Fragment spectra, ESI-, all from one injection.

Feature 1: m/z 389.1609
59.013|38%, 71.013|27%, 73.028|13%, 83.013|5%, 85.028|5%,
89.023|18%, 101.023|18%, 113.023|9%, 119.034|6%, 136.016|5%,
137.023|9%, 145.029|12% = C9H5O2-, 147.044|17%, 151.039|18% = C8H7O3-, 163.039|24% = C9H7O3-,
167.107|10%, 173.024|6%, 174.031|19% = C10H6O3-•, 175.039|81% = C10H7O3-, 176.047|27% = C10H8O3-•,
177.055|8% = C10H9O3-, 179.034|4% = C9H7O4-, 180.042|37% = C9H8O4-•, 188.047|13% = C11H8O3-•, 189.055|30% = C11H9O3-,
190.063|65% = C11H10O3-•, 191.071|56% = C11H11O3- (loss of C10H14O4), 193.050|33% = C10H9O4- (loss of C11H16O3), 194.058|27% = C10H10O4-•, 203.071|7% = C12H11O3- (loss of C9H14O4),
205.087|59% = C12H13O3- (loss of C9H12O4), 207.066|24% = C11H11O4- (loss of C10H14O3), 208.073|23% = C11H12O4-•, 223.097|5% = C12H15O4- (loss of C9H10O3), 374.138|10% = C20H22O7-•,
389.160|100% = C21H25O7- (precursor)
Call: Likely formula C21H26O7 ([M-H]-, ion C21H25O7-). (p = 0.99). Energy setting: 27.5.

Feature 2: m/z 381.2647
78.958|6%, 152.995|9%, 170.058|4%, 277.181|83% = C17H25O3- (loss of C5H12O2), 278.185|7%,
279.197|29% = C17H27O3- (loss of C5H10O2), 295.192|100% = C17H27O4- (loss of C5H10O), 296.195|11%, 363.254|18% = C22H35O4- (loss of H2O), 381.264|5% = C22H37O5- (precursor)
Call: Likely formula C22H38O5 ([M-H]-, ion C22H37O5-). Likely class: Fatty Acyls. (p = 0.99). Energy setting: 27.5.

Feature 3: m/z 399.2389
59.012|9%, 71.013|8%, 83.049|5%, 89.023|5%, 125.096|9% = C8H13O-,
127.076|16% = C7H11O2-, 135.081|4%, 153.091|44% = C9H13O2-, 171.102|10% = C9H15O3-, 178.100|6%,
185.118|20% = C10H17O3-, 197.118|11% = C11H17O3-, 209.118|72% = C12H17O3- (loss of C9H18O4), 210.121|4%, 289.182|15% = C18H25O3- (loss of C3H10O4),
307.192|100% = C18H27O4- (loss of C3H8O3), 308.195|12%, 312.158|9%, 325.202|64% = C18H29O5- (loss of C3H6O2), 326.208|6%,
381.229|10% = C21H33O6- (loss of H2O), 399.237|8% = C21H35O7- (precursor)
Call: Ion formula C21H35O7-; adduct and structure open. (p = 1.00). Energy setting: 27.5.

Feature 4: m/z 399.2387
59.012|5%, 71.013|4%, 83.049|5%, 85.028|4%, 125.096|11%,
127.076|14% = C7H11O2-, 153.091|38% = C9H13O2-, 163.112|5% = C11H15O-, 171.102|13% = C9H15O3-, 178.099|5%,
185.118|21% = C10H17O3-, 197.118|10% = C11H17O3-, 209.118|71% = C12H17O3- (loss of C9H18O4), 238.120|4%, 289.181|15% = C18H25O3- (loss of C3H10O4),
307.192|100% = C18H27O4- (loss of C3H8O3), 308.194|9%, 312.157|10%, 325.202|63% = C18H29O5- (loss of C3H6O2), 326.206|6%,
381.229|8% = C21H33O6- (loss of H2O), 399.238|6% = C21H35O7- (precursor)
Call: Ion formula C21H35O7-; adduct and structure open. (p = 1.00). Energy setting: 27.5.

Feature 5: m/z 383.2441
59.012|5%, 91.039|9%, 97.028|5%, 111.081|13%, 165.128|5% = C11H17O-,
171.102|7% = C9H15O3-, 197.118|31% = C11H17O3- (loss of C10H18O3), 211.134|5% = C12H19O3- (loss of C9H16O3), 227.129|10% = C12H19O4- (loss of C9H16O2), 263.202|5% = C17H27O2- (loss of C4H8O4),
291.197|47% = C18H27O3- (loss of C3H8O3), 292.200|4%, 309.207|100% = C18H29O4- (loss of C3H6O2), 310.210|10%, 383.247|4% = C21H35O6- (precursor)
Call: Ion formula C21H35O6-; adduct and structure open. (p = 0.98). Energy setting: 27.5.

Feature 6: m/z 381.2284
57.033|5%, 59.012|9%, 71.013|5%, 97.065|16%, 111.080|6%,
123.044|4%, 125.096|5% = C8H13O-, 151.112|11%, 163.112|8% = C11H15O-, 165.128|7% = C11H17O-,
179.107|5%, 181.123|11% = C11H17O2-, 185.118|5% = C10H17O3- (loss of C11H16O3), 191.107|5% = C12H15O2- (loss of C9H18O4), 191.143|8% = C13H19O- (loss of C8H14O5),
209.118|29% = C12H17O3- (loss of C9H16O3), 217.003|4%, 245.191|23% = C17H25O- (loss of C4H8O5), 263.202|9% = C17H27O2- (loss of C4H6O4), 289.181|68% = C18H25O3- (loss of C3H8O3),
290.183|7%, 307.192|100% = C18H27O4- (loss of C3H6O2), 308.194|11%, 381.227|5% = C21H33O6- (precursor)
Call: Ion formula C21H33O6-; adduct and structure open. Likely class: Fatty Acyls. (p = 1.00). Energy setting: 27.5.

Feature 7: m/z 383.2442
57.033|7%, 59.013|26%, 71.012|15%, 83.013|4%, 83.049|4%,
85.028|5%, 89.023|9%, 101.023|7%, 111.080|10%, 113.023|6%,
151.112|12% = C10H15O-, 163.111|4%, 165.128|22%, 167.107|7% = C10H15O2-, 179.107|7%,
181.123|19% = C11H17O2-, 191.108|11% = C12H15O2- (loss of C9H20O4), 195.139|6% = C12H19O2- (loss of C9H16O4), 209.118|59% = C12H17O3- (loss of C9H18O3), 247.207|10% = C17H27O- (loss of C4H8O5),
265.217|5% = C17H29O2- (loss of C4H6O4), 275.202|11% = C18H27O2- (loss of C3H8O4), 281.213|6% = C17H29O3- (loss of C4H6O3), 291.197|100% = C18H27O3- (loss of C3H8O3), 292.200|8%,
309.207|54% = C18H29O4- (loss of C3H6O2), 310.212|5%, 341.109|5%
Call: Ion formula C21H35O6-; adduct and structure open. (p = 0.96). Energy setting: 27.5.

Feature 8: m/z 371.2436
57.033|1%, 59.013|3%, 71.013|1%, 73.028|1%, 85.028|1%,
97.065|3%, 123.080|1%, 125.096|2%, 137.096|1%, 139.112|3%,
155.107|1%, 157.123|1% = C9H17O2-, 171.102|1% = C9H15O3-, 185.118|17% = C10H17O3- (loss of C10H18O3), 213.113|1% = C11H17O4- (loss of C9H18O2),
214.120|3%, 215.128|2% = C11H19O4- (loss of C9H16O2), 241.144|1% = C13H21O4- (loss of C7H14O2), 243.160|3% = C13H23O4- (loss of C7H12O2), 255.161|1% = C14H23O4- (loss of C6H12O2),
311.223|2% = C18H31O4- (loss of C2H4O2), 341.233|7% = C19H33O5- (loss of CH2O), 353.233|2% = C20H33O5- (loss of H2O), 369.233|1%, 371.244|100% = C20H35O6- (precursor)
Call: Ion formula C20H35O6-; adduct and structure open. (p = 0.99). Energy setting: 27.5.

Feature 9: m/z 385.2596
195.138|11% = C12H19O2- (loss of C9H18O4), 293.212|9% = C18H29O3- (loss of C3H8O3), 311.223|100% = C18H31O4- (loss of C3H6O2), 312.226|10%
Call: Ion formula C21H37O6-; adduct and structure open. Likely class: Fatty Acyls. (p = 1.00). Energy setting: 27.5.

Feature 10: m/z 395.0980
59.013|51%, 67.018|4%, 93.033|27%, 111.044|6% = C6H7O2-, 137.023|10%,
155.034|7% = C7H7O4-, 173.045|100% = C7H9O5-, 179.034|16% = C9H7O4-, 233.066|94% = C9H13O7- (loss of C9H6O3), 234.070|5%,
335.077|4% = C16H15O8- (loss of C2H4O2), 395.099|4% = C18H19O10- (precursor)
Call: Likely formula C18H20O10 ([M-H]-, ion C18H19O10-). Likely class: Organooxygen compounds. (p = 0.99). Energy setting: 27.5.
Chance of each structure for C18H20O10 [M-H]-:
  CC(=O)OC1C(O)CC(O)(C(=O)O)CC1OC(=O)C=Cc1ccc(O)c(O)c1: 0.10
  CC(=O)OC1(C(=O)O)CC(O)C(OC(=O)C=Cc2ccc(O)c(O)c2)C(O)C1: 0.03
  other: 0.87

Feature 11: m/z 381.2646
179.107|12% = C11H15O2-, 181.123|32% = C11H17O2-, 199.133|100% = C11H19O3- (loss of C11H18O2), 200.137|6%, 363.253|5% = C22H35O4- (loss of H2O)
Call: Ion formula C22H37O5-; adduct and structure open. (p = 1.00). Energy setting: 27.5.

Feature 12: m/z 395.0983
59.013|82%, 93.033|12%, 155.034|4%, 173.045|39% = C7H9O5-, 179.034|23% = C9H7O4-,
233.066|100% = C9H13O7- (loss of C9H6O3), 234.070|6%, 335.077|6% = C16H15O8- (loss of C2H4O2)
Call: Likely formula C18H20O10 ([M-H]-, ion C18H19O10-). Likely class: Organooxygen compounds. (p = 0.99). Energy setting: 27.5.
Chance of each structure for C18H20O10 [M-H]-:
  CC(=O)OC1C(O)CC(O)(C(=O)O)CC1OC(=O)C=Cc1ccc(O)c(O)c1: 0.10
  CC(=O)OC1(C(=O)O)CC(O)C(OC(=O)C=Cc2ccc(O)c(O)c2)C(O)C1: 0.03
  other: 0.87

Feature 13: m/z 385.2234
249.186|8% = C16H25O2- (loss of C4H8O5), 267.197|100% = C16H27O3- (loss of C4H6O4), 268.200|7%, 275.166|12% = C17H23O3- (loss of C3H10O4), 293.176|66% = C17H25O4- (loss of C3H8O3),
294.180|5%, 311.186|12% = C17H27O5- (loss of C3H6O2), 367.213|7% = C20H31O6- (loss of H2O), 385.223|45% = C20H33O7- (precursor)
Call: Ion formula C20H33O7-; adduct and structure open. (p = 1.00). Energy setting: 27.5.

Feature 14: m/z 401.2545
73.028|5%, 121.028|10%, 129.091|27%, 141.091|11% = C8H13O2-, 155.107|53% = C9H15O2-,
171.102|13% = C9H15O3-, 185.118|42% = C10H17O3-, 197.118|37% = C11H17O3-, 209.118|8% = C12H17O3- (loss of C9H20O4), 291.197|21% = C18H27O3- (loss of C3H10O4),
309.207|45% = C18H29O4- (loss of C3H8O3), 310.211|4%, 327.218|100% = C18H31O5- (loss of C3H6O2), 328.221|12%
Call: Ion formula C21H37O7-; adduct and structure open. Likely class: Fatty Acyls. (p = 0.99). Energy setting: 27.5.

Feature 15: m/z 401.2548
59.013|9%, 85.028|11%, 89.023|6%, 91.039|22%, 97.065|4% = C6H9O-,
171.102|25% = C9H15O3-, 195.139|7% = C12H19O2-, 211.133|20% = C12H19O3- (loss of C9H18O4), 229.144|12% = C12H21O4- (loss of C9H16O3), 239.129|5% = C13H19O4- (loss of C8H18O3),
291.197|7% = C18H27O3- (loss of C3H10O4), 309.207|8% = C18H29O4- (loss of C3H8O3), 327.218|100% = C18H31O5- (loss of C3H6O2), 328.221|11%
Call: Ion formula C21H37O7-; adduct and structure open. (p = 1.00). Energy setting: 27.5.

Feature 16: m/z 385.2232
249.186|8% = C16H25O2- (loss of C4H8O5), 267.197|100% = C16H27O3- (loss of C4H6O4), 268.200|8%, 275.165|11% = C17H23O3- (loss of C3H10O4), 293.176|75% = C17H25O4- (loss of C3H8O3),
294.179|5%, 311.187|13% = C17H27O5- (loss of C3H6O2), 367.212|7% = C20H31O6- (loss of H2O), 385.223|38% = C20H33O7- (precursor)
Call: Ion formula C20H33O7-; adduct and structure open. (p = 1.00). Energy setting: 27.5.

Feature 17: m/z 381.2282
57.033|6%, 59.012|11%, 71.013|4%, 97.065|18%, 125.096|4%,
151.112|11%, 155.107|5%, 163.112|6% = C11H15O-, 165.128|10% = C11H17O-, 179.107|5%,
181.123|10% = C11H17O2-, 185.118|4% = C10H17O3- (loss of C11H16O3), 191.107|8% = C12H15O2- (loss of C9H18O4), 191.144|9% = C13H19O- (loss of C8H14O5), 209.118|29% = C12H17O3- (loss of C9H16O3),
211.133|4% = C12H19O3- (loss of C9H14O3), 245.191|25% = C17H25O- (loss of C4H8O5), 263.201|10% = C17H27O2- (loss of C4H6O4), 271.171|5% = C18H23O2- (loss of C3H10O4), 279.196|4% = C17H27O3- (loss of C4H6O3),
289.181|68% = C18H25O3- (loss of C3H8O3), 290.184|6%, 307.191|100% = C18H27O4- (loss of C3H6O2), 308.195|8%, 381.229|5% = C21H33O6- (precursor)
Call: Ion formula C21H33O6-; adduct and structure open. (p = 1.00). Energy setting: 27.5.

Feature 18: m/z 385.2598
59.013|6%, 91.039|12%, 129.091|5%, 181.122|5%, 197.118|8% = C11H17O3- (loss of C10H20O3),
211.133|16% = C12H19O3- (loss of C9H18O3), 293.212|12% = C18H29O3- (loss of C3H8O3), 311.223|100% = C18H31O4- (loss of C3H6O2), 312.226|11%
Call: Ion formula C21H37O6-; adduct and structure open. (p = 1.00). Energy setting: 27.5.

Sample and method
Species named by the depositors: Albizia julibrissin
MS platform: Q Exactive
Study: Reference metabolome of Albizia julibrissin, several tissues, redundant spectra removed
